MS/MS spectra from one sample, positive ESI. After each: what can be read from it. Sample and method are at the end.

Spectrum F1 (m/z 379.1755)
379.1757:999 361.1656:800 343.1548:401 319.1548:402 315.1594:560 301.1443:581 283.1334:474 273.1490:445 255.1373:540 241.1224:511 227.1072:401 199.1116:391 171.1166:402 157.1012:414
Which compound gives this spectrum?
Composition C20H27O7+; not identified further. Confidence 1.00. Retention time: 7.0 min.
Fragment ions: 379.1757 = precursor; 361.1656 = C20H25O6+ loss of H2O; 343.1548 = C20H23O5+ loss of 2 H2O; 319.1548 = C18H23O5+ loss of C2H4O2; 315.1594 = C19H23O4+ loss of CH2O2 + H2O; 301.1443 = C18H21O4+ loss of C2H6O3; 283.1334 = C18H19O3+ loss of C2H8O4; 273.1490 = C17H21O3+; 255.1373 = C17H19O2+; 241.1224 = C16H17O2+; 227.1072 = C15H15O2+; 199.1116 = C14H15O+; 171.1166 = C13H15+; 157.1012 = C12H13+

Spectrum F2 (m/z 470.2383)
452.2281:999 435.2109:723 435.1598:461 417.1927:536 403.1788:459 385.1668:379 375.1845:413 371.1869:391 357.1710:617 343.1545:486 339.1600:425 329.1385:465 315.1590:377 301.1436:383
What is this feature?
Composition C23H36NO9+; not identified further. Confidence 1.00. Retention time: 6.9 min.
Fragment ions: 452.2281 = C23H34NO8+ loss of H2O; 417.1927 = C23H29O7+ loss of 2 H2O + NH3; 371.1869 = C22H27O5+ loss of CH9NO4; 357.1710 = C21H25O5+; 343.1545 = C20H23O5+; 339.1600 = C21H23O4+

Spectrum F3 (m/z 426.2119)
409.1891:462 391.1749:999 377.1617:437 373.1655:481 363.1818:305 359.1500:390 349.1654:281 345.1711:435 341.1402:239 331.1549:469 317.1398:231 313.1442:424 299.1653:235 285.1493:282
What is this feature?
Ion C21H32NO8+, likely [M+NH4]+ of C21H28O8; structure open. Confidence 0.96. Retention time: 7.0 min.
Fragment ions: 391.1749 = C21H27O7+ loss of H2O + NH3; 373.1655 = C21H25O6+ loss of 2 H2O + NH3; 363.1818 = C20H27O6+ loss of CH5NO2; 359.1500 = C20H23O6+ loss of CH9NO2; 349.1654 = C19H25O6+ loss of C2H7NO2; 345.1711 = C20H25O5+ loss of CH7NO3; 331.1549 = C19H23O5+ loss of C2H9NO3; 317.1398 = C18H21O5+; 313.1442 = C19H21O4+; 299.1653 = C19H23O3+; 285.1493 = C18H21O3+

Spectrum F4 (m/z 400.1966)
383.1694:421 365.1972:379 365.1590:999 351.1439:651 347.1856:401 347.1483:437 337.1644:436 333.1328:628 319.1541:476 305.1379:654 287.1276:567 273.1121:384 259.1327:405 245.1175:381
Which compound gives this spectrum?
Ion C19H30NO8+, likely [M+NH4]+ of C19H26O8; structure open. Confidence 0.98. Retention time: 7.0 min.
Fragment ions: 383.1694 = C19H27O8+ loss of NH3; 365.1590 = C19H25O7+ loss of H2O + NH3; 351.1439 = C18H23O7+ loss of CH7NO; 347.1483 = C19H23O6+ loss of 2 H2O + NH3; 337.1644 = C18H25O6+ loss of CH5NO2; 333.1328 = C18H21O6+ loss of CH9NO2; 319.1541 = C18H23O5+ loss of CH7NO3; 305.1379 = C17H21O5+ loss of C2H9NO3; 287.1276 = C17H19O4+; 273.1121 = C16H17O4+; 259.1327 = C16H19O3+

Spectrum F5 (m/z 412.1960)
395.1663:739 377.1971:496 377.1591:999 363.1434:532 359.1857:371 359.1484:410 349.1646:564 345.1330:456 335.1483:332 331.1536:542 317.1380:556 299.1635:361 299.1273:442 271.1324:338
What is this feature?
Ion C20H30NO8+, likely [M+NH4]+ of C20H26O8; structure open. Confidence 0.97. Retention time: 6.9 min.
Fragment ions: 377.1591 = C20H25O7+ loss of H2O + NH3; 363.1434 = C19H23O7+ loss of CH7NO; 359.1484 = C20H23O6+ loss of 2 H2O + NH3; 349.1646 = C19H25O6+ loss of CH5NO2; 345.1330 = C19H21O6+ loss of CH9NO2; 335.1483 = C18H23O6+ loss of C2H7NO2; 331.1536 = C19H23O5+ loss of CH7NO3; 317.1380 = C18H21O5+ loss of C2H9NO3; 299.1635 = C19H23O3+; 299.1273 = C18H19O4+; 271.1324 = C17H19O3+

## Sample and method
Source given for the study: environmental samples
Instrument: Q Exactive
Preparation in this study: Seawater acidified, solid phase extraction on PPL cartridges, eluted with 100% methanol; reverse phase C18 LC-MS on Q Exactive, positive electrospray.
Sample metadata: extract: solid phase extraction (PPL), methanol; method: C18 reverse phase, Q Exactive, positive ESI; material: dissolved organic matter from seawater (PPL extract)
Title: Lab ETNP 2017 and 2018
Tags: DOM, marine metabolomes
Accession: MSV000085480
